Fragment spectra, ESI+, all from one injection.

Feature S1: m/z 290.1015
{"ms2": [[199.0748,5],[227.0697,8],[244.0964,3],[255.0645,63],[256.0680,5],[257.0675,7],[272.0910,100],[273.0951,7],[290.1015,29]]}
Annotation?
Composition C15H16NO5+; not identified further. Retention time: 3.2 min.
Annotated peaks: 290.1015: precursor; 272.0910: C15H14NO4+ (loss of H2O); 255.0645: C15H11O4+ (loss of H2O + NH3); 227.0697: C14H11O3+ (loss of CH5NO2); 199.0748: C13H11O2+ (loss of C2H5NO3)

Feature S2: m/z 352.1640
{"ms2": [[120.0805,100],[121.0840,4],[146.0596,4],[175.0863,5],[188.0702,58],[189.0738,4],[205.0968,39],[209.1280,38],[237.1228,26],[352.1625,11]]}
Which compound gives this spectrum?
Level 3: C20H21N3O3 | [M+H]+ | H-phe-trp-oh or isomer | c1cccc(CC(N)C(=O)NC(Cc2c[nH]c3ccccc23)C(=O)O)c1. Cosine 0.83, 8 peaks. Retention time: 3.4 min.
Annotated peaks: 352.1625: precursor; 205.0968: C11H13N2O2+ (loss of C9H9NO); 188.0702: C11H10NO2+ (loss of C9H12N2O); 175.0863: C10H11N2O+ (loss of C10H11NO2); 146.0596: C9H8NO+; 120.0805: C8H10N+

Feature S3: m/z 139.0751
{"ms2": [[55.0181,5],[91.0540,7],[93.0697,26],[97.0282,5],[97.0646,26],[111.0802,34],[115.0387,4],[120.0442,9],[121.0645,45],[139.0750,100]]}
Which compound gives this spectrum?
Composition C8H11O2+; not identified further. Retention time: 3.2 min.
Annotated peaks: 139.0750: precursor; 121.0645: C8H9O+ (loss of H2O); 111.0802: C7H11O+ (loss of CO); 97.0646: C6H9O+ (loss of C2H2O); 97.0282: C5H5O2+ (loss of C3H6); 93.0697: C7H9+ (loss of CH2O2); 91.0540: C7H7+ (loss of CH4O2); 55.0181: C3H3O+ (loss of C5H8O)

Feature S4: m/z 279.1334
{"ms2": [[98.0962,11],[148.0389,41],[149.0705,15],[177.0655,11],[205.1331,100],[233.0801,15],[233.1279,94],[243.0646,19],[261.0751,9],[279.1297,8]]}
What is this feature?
Ion formula probably C14H19N2O4+. Retention time: 3.2 min.
Annotated peaks: 233.1279: C13H17N2O2+ (loss of CH2O2); 233.0801: C13H13O4+ (loss of CH6N2); 205.1331: C12H17N2O+ (loss of C2H2O3); 177.0655: C9H9N2O2+ (loss of C5H10O2); 149.0705: C8H9N2O+ (loss of C6H10O3); 148.0389: C8H6NO2+ (loss of C6H13NO2); 98.0962: C6H12N+ (loss of C8H7NO4)

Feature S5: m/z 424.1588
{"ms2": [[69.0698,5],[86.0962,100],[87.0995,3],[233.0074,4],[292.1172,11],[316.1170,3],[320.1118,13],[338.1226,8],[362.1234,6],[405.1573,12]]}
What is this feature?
Likely formula C20H25NO9 ([M+H]+, ion C20H26NO9+). Retention time: 3.4 min.
Annotated peaks: 362.1234: C18H20NO7+ (loss of C2H6O2); 338.1226: C16H20NO7+ (loss of C4H6O2); 320.1118: C16H18NO6+ (loss of C4H8O3); 292.1172: C15H18NO5+ (loss of C5H8O4); 86.0962: C5H12N+; 69.0698: C5H9+

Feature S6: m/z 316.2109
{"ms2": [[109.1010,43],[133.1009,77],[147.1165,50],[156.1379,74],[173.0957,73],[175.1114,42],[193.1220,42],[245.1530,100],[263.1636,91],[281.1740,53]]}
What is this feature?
Composition C16H30NO5+; not identified further. Retention time: 3.2 min.
Annotated peaks: 281.1740: C16H25O4+ (loss of H2O + NH3); 263.1636: C16H23O3+ (loss of 2 H2O + NH3); 245.1530: C16H21O2+ (loss of H9NO3); 173.0957: C12H13O+ (loss of C4H17NO4); 156.1379: C9H18NO+ (loss of C7H12O4); 147.1165: C11H15+ (loss of C5H15NO5); 133.1009: C10H13+ (loss of C6H17NO5); 109.1010: C8H13+

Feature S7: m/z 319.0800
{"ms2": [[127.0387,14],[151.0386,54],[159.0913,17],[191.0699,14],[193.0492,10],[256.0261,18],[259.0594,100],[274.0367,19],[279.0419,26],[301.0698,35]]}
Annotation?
Composition C16H15O7+; not identified further. Retention time: 3.3 min.
Annotated peaks: 301.0698: C16H13O6+ (loss of H2O); 259.0594: C14H11O5+ (loss of C2H4O2); 193.0492: C10H9O4+ (loss of C6H6O3); 191.0699: C11H11O3+ (loss of C5H4O4); 151.0386: C8H7O3+ (loss of C8H8O4); 127.0387: C6H7O3+ (loss of C10H8O4)

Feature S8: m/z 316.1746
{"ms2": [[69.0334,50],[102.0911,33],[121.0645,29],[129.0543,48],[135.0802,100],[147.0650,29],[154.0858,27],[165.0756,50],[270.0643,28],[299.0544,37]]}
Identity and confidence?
Composition C15H26NO6+; not identified further. Retention time: 3.3 min.
Annotated peaks: 165.0756: C6H13O5+ (loss of C9H13NO); 154.0858: C8H12NO2+ (loss of C7H14O4); 147.0650: C6H11O4+ (loss of C9H15NO2); 135.0802: C9H11O+ (loss of C6H15NO5); 129.0543: C6H9O3+ (loss of C9H17NO3); 121.0645: C8H9O+ (loss of C7H17NO5); 69.0334: C4H5O+

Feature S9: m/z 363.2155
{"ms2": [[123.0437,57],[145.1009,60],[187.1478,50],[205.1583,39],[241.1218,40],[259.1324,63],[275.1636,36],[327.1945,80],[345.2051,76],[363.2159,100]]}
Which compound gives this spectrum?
Composition C21H31O5+; not identified further. Retention time: 3.2 min.
Annotated peaks: 363.2159: precursor; 345.2051: C21H29O4+ (loss of H2O); 327.1945: C21H27O3+ (loss of 2 H2O); 275.1636: C17H23O3+ (loss of C4H8O2); 259.1324: C16H19O3+ (loss of C5H12O2); 205.1583: C14H21O+ (loss of C7H10O4); 187.1478: C14H19+ (loss of C7H12O5); 145.1009: C11H13+; 123.0437: C7H7O2+

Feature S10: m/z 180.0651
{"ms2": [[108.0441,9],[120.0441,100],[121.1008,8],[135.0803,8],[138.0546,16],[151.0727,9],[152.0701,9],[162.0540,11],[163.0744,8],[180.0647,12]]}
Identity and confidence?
Likely formula C9H9NO3 ([M+H]+, ion C9H10NO3+). Retention time: 3.3 min.
Ranked candidates for C9H9NO3 [M+H]+: N-Acetylanthranilic acid, CC(=O)Nc1ccccc1C(=O)O, p=52%; 1-(3-hydroxy-3H-2,1-benzoxazol-1-yl)ethanone, CC(=O)N1OC(O)c2ccccc21, p=7%; something else, p=41%
Annotated peaks: 180.0647: precursor; 162.0540: C9H8NO2+ (loss of H2O); 152.0701: C8H10NO2+ (loss of CO); 138.0546: C7H8NO2+ (loss of C2H2O); 120.0441: C7H6NO+ (loss of C2H4O2); 108.0441: C6H6NO+ (loss of C3H4O2)

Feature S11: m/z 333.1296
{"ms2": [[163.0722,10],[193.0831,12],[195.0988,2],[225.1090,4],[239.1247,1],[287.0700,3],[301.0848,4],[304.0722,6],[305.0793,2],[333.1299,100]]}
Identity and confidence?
No confident match or formula. Retention time: 3.4 min.

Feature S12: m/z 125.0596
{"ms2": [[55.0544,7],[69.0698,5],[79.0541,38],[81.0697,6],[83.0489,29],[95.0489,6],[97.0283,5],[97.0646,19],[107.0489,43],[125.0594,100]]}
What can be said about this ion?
Composition C7H9O2+; not identified further. Retention time: 3.2 min.
Annotated peaks: 125.0594: precursor; 107.0489: C7H7O+ (loss of H2O); 97.0646: C6H9O+ (loss of CO); 97.0283: C5H5O2+ (loss of C2H4); 95.0489: C6H7O+ (loss of CH2O); 83.0489: C5H7O+ (loss of C2H2O); 81.0697: C6H9+ (loss of CO2); 79.0541: C6H7+ (loss of CH2O2); 69.0698: C5H9+ (loss of C2O2); 55.0544: C4H7+ (loss of C3H2O2)

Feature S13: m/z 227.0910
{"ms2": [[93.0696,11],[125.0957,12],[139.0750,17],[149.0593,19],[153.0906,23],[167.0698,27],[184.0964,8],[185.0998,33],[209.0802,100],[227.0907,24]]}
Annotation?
Likely formula C11H14O5 ([M+H]+, ion C11H15O5+). Retention time: 3.3 min.
Annotated peaks: 227.0907: precursor; 209.0802: C11H13O4+ (loss of H2O); 167.0698: C9H11O3+ (loss of C2H4O2); 153.0906: C9H13O2+ (loss of C2H2O3); 149.0593: C9H9O2+ (loss of C2H6O3); 139.0750: C8H11O2+ (loss of C3H4O3); 125.0957: C8H13O+ (loss of C3H2O4); 93.0696: C7H9+ (loss of C4H6O5)

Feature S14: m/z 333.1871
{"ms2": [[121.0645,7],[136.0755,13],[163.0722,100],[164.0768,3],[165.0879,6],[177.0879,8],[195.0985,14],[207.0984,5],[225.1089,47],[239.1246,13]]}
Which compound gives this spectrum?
Likely formula C12H24N6O5 ([M+H]+, ion C12H25N6O5+). Retention time: 3.3 min.
Ranked candidates for C12H24N6O5 [M+H]+: COCN(COC)c1nc(NCO)nc(N(COC)COC)n1, p=47%; COCNc1nc(N(CO)COC)nc(N(COC)COC)n1, p=30%; something else, p=23%
Annotated peaks: 239.1246: C9H15N6O2+ (loss of C3H10O3); 177.0879: C7H9N6+ (loss of C5H16O5); 165.0879: C6H9N6+ (loss of C6H16O5); 163.0722: C6H7N6+ (loss of C6H18O5); 136.0755: C8H10NO+ (loss of C4H15N5O4); 121.0645: C8H9O+

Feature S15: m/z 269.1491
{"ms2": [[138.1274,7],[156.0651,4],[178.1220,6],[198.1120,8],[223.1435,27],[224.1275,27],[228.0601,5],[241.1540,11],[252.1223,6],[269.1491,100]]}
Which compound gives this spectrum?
Ion formula probably C13H21N2O4+. Retention time: 3.4 min.
Annotated peaks: 269.1491: precursor; 252.1223: C13H18NO4+ (loss of NH3); 241.1540: C12H21N2O3+ (loss of CO); 224.1275: C12H18NO3+ (loss of CH3NO); 223.1435: C12H19N2O2+ (loss of CH2O2); 198.1120: C10H16NO3+ (loss of C3H5NO); 178.1220: C11H16NO+ (loss of C2H5NO3); 156.0651: C7H10NO3+ (loss of C6H11NO); 138.1274: C9H16N+ (loss of C4H5NO4)

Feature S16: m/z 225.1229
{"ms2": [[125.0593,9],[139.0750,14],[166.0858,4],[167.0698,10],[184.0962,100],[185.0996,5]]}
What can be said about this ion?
Ion formula probably C11H17N2O3+. Retention time: 3.2 min.
Annotated peaks: 184.0962: C9H14NO3+ (loss of C2H3N); 167.0698: C9H11O3+ (loss of C2H6N2); 139.0750: C8H11O2+ (loss of C3H6N2O); 125.0593: C7H9O2+ (loss of C4H8N2O)

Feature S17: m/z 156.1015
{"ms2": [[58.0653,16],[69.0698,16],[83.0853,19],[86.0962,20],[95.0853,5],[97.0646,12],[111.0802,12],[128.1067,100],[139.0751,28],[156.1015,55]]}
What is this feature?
Level 3: C8H13NO2 | [M+H]+ | Bemegride or isomer | C1C(=O)NC(=O)CC1(C)CC. Retention time: 3.3 min.
Annotated peaks: 156.1015: precursor; 139.0751: C8H11O2+ (loss of NH3); 128.1067: C7H14NO+ (loss of CO); 111.0802: C7H11O+ (loss of CH3NO); 97.0646: C6H9O+ (loss of C2H5NO); 86.0962: C5H12N+ (loss of C3H2O2); 83.0853: C6H11+ (loss of C2H3NO2); 69.0698: C5H9+ (loss of C3H5NO2)

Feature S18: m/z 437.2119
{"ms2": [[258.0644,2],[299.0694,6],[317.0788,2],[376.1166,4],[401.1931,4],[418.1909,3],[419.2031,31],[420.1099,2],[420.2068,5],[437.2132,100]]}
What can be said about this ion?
Likely formula C21H34O8 ([M+Na]+, ion C21H34NaO8+). Retention time: 3.4 min.
Annotated peaks: 437.2132: precursor; 419.2031: C21H32NaO7+ (loss of H2O)

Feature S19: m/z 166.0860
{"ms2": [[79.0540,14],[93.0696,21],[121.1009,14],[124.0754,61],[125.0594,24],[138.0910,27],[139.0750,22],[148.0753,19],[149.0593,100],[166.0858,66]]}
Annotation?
Composition C9H12NO2+; not identified further. Retention time: 3.2 min.
Annotated peaks: 166.0858: precursor; 149.0593: C9H9O2+ (loss of NH3); 148.0753: C9H10NO+ (loss of H2O); 139.0750: C8H11O2+ (loss of HCN); 138.0910: C8H12NO+ (loss of CO); 125.0594: C7H9O2+ (loss of C2H3N); 124.0754: C7H10NO+ (loss of C2H2O); 93.0696: C7H9+ (loss of C2H3NO2); 79.0540: C6H7+ (loss of C3H5NO2)

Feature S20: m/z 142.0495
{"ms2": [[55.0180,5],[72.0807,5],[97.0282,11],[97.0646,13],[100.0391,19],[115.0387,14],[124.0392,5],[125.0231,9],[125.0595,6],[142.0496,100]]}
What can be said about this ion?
Composition C6H8NO3+; not identified further. Retention time: 3.2 min.
Annotated peaks: 142.0496: precursor; 125.0231: C6H5O3+ (loss of NH3); 124.0392: C6H6NO2+ (loss of H2O); 115.0387: C5H7O3+ (loss of HCN); 100.0391: C4H6NO2+ (loss of C2H2O); 97.0282: C5H5O2+ (loss of CH3NO); 55.0180: C3H3O+ (loss of C3H5NO2)

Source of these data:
Organism or sample type: Alternaria
Acquired on: Q Exactive
Study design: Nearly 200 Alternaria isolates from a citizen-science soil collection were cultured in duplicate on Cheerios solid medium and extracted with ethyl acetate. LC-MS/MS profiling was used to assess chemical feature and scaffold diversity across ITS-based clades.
Sample metadata: time: 3 weeks; material: fungal culture extract; method: C18 reverse phase, positive ESI, Q Exactive; extract: ethyl acetate
Title: Chemical and Genetic Fungal Diversity
Accession: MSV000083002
